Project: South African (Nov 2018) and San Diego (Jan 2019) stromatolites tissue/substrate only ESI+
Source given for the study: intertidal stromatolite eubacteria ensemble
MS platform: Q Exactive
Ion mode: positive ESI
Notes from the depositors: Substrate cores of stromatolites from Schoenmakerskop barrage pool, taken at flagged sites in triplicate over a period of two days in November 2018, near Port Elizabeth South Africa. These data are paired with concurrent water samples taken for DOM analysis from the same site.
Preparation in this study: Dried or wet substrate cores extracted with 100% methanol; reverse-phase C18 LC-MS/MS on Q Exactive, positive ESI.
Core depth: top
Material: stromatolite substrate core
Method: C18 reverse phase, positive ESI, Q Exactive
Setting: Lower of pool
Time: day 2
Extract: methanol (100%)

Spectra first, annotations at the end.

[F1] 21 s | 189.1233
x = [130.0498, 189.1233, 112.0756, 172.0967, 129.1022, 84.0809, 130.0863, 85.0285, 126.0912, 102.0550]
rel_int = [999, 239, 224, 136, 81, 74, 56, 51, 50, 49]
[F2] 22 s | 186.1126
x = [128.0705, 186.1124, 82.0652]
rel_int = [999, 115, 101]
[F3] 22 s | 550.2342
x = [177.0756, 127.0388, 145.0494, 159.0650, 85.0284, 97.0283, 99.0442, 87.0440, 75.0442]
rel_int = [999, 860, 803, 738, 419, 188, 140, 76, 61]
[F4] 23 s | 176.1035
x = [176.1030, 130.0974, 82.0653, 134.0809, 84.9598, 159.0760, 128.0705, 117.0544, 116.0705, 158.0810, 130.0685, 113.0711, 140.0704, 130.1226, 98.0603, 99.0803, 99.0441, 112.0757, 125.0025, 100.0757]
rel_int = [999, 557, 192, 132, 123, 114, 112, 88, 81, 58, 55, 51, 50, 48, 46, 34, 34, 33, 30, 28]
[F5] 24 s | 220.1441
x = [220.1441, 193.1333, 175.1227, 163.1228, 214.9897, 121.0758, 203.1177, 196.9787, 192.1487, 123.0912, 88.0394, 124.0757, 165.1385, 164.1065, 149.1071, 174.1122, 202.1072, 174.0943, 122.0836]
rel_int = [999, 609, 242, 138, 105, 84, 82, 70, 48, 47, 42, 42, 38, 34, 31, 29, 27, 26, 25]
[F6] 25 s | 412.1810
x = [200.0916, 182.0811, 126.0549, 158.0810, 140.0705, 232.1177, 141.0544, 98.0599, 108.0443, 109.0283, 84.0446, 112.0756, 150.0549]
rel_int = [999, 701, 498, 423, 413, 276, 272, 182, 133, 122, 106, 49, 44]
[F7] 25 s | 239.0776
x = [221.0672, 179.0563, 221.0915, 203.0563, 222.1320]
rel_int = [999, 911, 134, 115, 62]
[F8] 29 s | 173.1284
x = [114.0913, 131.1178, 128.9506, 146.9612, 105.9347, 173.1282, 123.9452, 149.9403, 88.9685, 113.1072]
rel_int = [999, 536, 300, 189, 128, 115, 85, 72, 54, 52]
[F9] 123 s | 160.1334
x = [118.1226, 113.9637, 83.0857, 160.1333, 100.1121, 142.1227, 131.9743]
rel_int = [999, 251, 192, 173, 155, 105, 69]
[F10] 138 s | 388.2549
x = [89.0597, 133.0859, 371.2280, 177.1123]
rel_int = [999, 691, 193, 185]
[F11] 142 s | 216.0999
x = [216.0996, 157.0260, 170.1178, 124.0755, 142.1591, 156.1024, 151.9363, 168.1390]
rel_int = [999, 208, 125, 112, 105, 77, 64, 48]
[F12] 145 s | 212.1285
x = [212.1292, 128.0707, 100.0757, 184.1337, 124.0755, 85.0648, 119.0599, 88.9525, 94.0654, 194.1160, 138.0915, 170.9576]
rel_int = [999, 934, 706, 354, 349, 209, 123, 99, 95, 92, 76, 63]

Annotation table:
F1 (189.1233): Composition C8H17N2O3+; not identified further.
Fragment ions: 84.0809: C5H10N+; 85.0285: C4H5O2+; 102.0550: C4H8NO2+ (C4H9NO lost); 112.0756: C6H10NO+ (C2H7NO2 lost); 126.0912: C7H12NO+ (CH5NO2 lost); 129.1022: C6H13N2O+ (C2H4O2 lost); 130.0498: C5H8NO3+ (C3H9N lost); 130.0863: C6H12NO2+ (C2H5NO lost); 172.0967: C8H14NO3+ (NH3 lost); 189.1233: C8H17N2O3+ (precursor)
F2 (186.1126): Composition C9H16NO3+; not identified further. Likely class: Carboxylic acids and derivatives.
Fragment ions: 82.0652: C5H8N+; 128.0705: C6H10NO2+ (C3H6O lost); 186.1124: C9H16NO3+ (precursor)
F3 (550.2342): Ion C20H40NO16+, likely [M+NH4]+ of C20H36O16; structure open.
Fragment ions: 75.0442: C3H7O2+; 85.0284: C4H5O2+; 87.0440: C4H7O2+; 97.0283: C5H5O2+; 99.0442: C5H7O2+; 127.0388: C6H7O3+; 145.0494: C6H9O4+; 159.0650: C7H11O4+; 177.0756: C7H13O5+
F4 (176.1035): Ion C6H14N3O3+, likely [M+H]+ of C6H13N3O3; structure open.
Ranked candidates for C6H13N3O3 [M+H]+: 5-Guanidino-2-hydroxypentanoic acid, N=C(N)NCCCC(O)C(=O)O (44%); none of these (56%)
Fragment ions: 82.0653: C5H8N+ (CH6N2O3 lost); 98.0603: C5H8NO+ (CH6N2O2 lost); 99.0441: C5H7O2+ (CH7N3O lost); 100.0757: C5H10NO+ (CH4N2O2 lost); 113.0711: C5H9N2O+ (CH5NO2 lost); 116.0705: C5H10NO2+ (CH4N2O lost); 117.0544: C5H9O3+ (CH5N3 lost); 130.0974: C5H12N3O+ (CH2O2 lost); 134.0809: C5H12NO3+ (CH2N2 lost); 159.0760: C6H11N2O3+ (NH3 lost); 176.1030: C6H14N3O3+ (precursor)
F5 (220.1441): Ion C12H18N3O+, likely [M+H]+ of C12H17N3O; structure open.
Fragment ions: 121.0758: C7H9N2+ (C5H9NO lost); 123.0912: C7H11N2+ (C5H7NO lost); 124.0757: C7H10NO+ (C5H8N2 lost); 149.1071: C9H13N2+ (C3H5NO lost); 163.1228: C10H15N2+ (C2H3NO lost); 164.1065: C10H14NO+ (C2H4N2 lost); 165.1385: C10H17N2+ (C2HNO lost); 175.1227: C11H15N2+ (CH3NO lost); 192.1487: C11H18N3+ (CO lost); 193.1333: C11H17N2O+ (HCN lost); 203.1177: C12H15N2O+ (NH3 lost); 220.1441: C12H18N3O+ (precursor)
F6 (412.1810): Ion formula probably C16H30NO11+.
Fragment ions: 84.0446: C4H6NO+; 98.0599: C5H8NO+; 108.0443: C6H6NO+; 109.0283: C6H5O2+; 112.0756: C6H10NO+; 126.0549: C6H8NO2+; 140.0705: C7H10NO2+; 141.0544: C7H9O3+; 150.0549: C8H8NO2+; 158.0810: C7H12NO3+; 182.0811: C9H12NO3+; 200.0916: C9H14NO4+; 232.1177: C10H18NO5+
F7 (239.0776): Ion C9H11N4O4+, likely [M+H]+ of C9H10N4O4; structure open.
Ranked candidates for C9H10N4O4 [M+H]+: 6-[(1S,2R)-1,2-dihydroxypropyl]-1H-pteridine-2,4-dione, CC(O)C(O)c1cnc2[nH]c(=O)[nH]c(=O)c2n1 (7%); O=c1[nH]c(C2OCC(O)C2O)nc2nc[nH]c12 (4%); none of these (89%)
Fragment ions: 179.0563: C7H7N4O2+ (C2H4O2 lost); 203.0563: C9H7N4O2+ (2 H2O lost); 221.0672: C9H9N4O3+ (H2O lost)
F8 (173.1284): Neutral formula C8H16N2O2 ([M+H]+); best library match N-(4-acetamidobutyl)acetamide, SMILES CC(=O)NCCCCNC(C)=O.
Fragment ions: 113.1072: C6H13N2+ (C2H4O2 lost); 114.0913: C6H12NO+ (C2H5NO lost); 131.1178: C6H15N2O+ (C2H2O lost); 173.1282: C8H17N2O2+ (precursor)
F9 (160.1334): Composition C8H18NO2+; not identified further.
Fragment ions: 83.0857: C6H11+ (C2H7NO2 lost); 100.1121: C6H14N+ (C2H4O2 lost); 118.1226: C6H16NO+ (C2H2O lost); 142.1227: C8H16NO+ (H2O lost); 160.1333: C8H18NO2+ (precursor)
F10 (388.2549): C16H34O9, seen as [M+NH4]+; assigned to Octaethylene glycol, OCCOCCOCCOCCOCCOCCOCCOCCO.
Ranked candidates for C16H34O9 [M+NH4]+: Octaethylene glycol, OCCOCCOCCOCCOCCOCCOCCOCCO (90%); none of these (10%)
Fragment ions: 89.0597: C4H9O2+; 133.0859: C6H13O3+; 177.1123: C8H17O4+; 371.2280: C16H35O9+ (NH3 lost)
F11 (216.0999): Composition C11H15NNaO2+; not identified further. Another ion of the same compound would help confirm this.
Fragment ions: 124.0755: C7H10NO+ (C4H5NaO lost); 156.1024: C8H14NO2+ (C3HNa lost); 157.0260: C8H6NaO2+ (C3H9N lost); 216.0996: C11H15NNaO2+ (precursor)
F12 (212.1285): Composition C11H18NO3+; not identified further.
Fragment ions: 85.0648: C5H9O+; 94.0654: C6H8N+; 100.0757: C5H10NO+; 124.0755: C7H10NO+ (C4H8O2 lost); 128.0707: C6H10NO2+ (C5H8O lost); 138.0915: C8H12NO+ (C3H6O2 lost); 184.1337: C10H18NO2+ (CO lost); 212.1292: C11H18NO3+ (precursor)
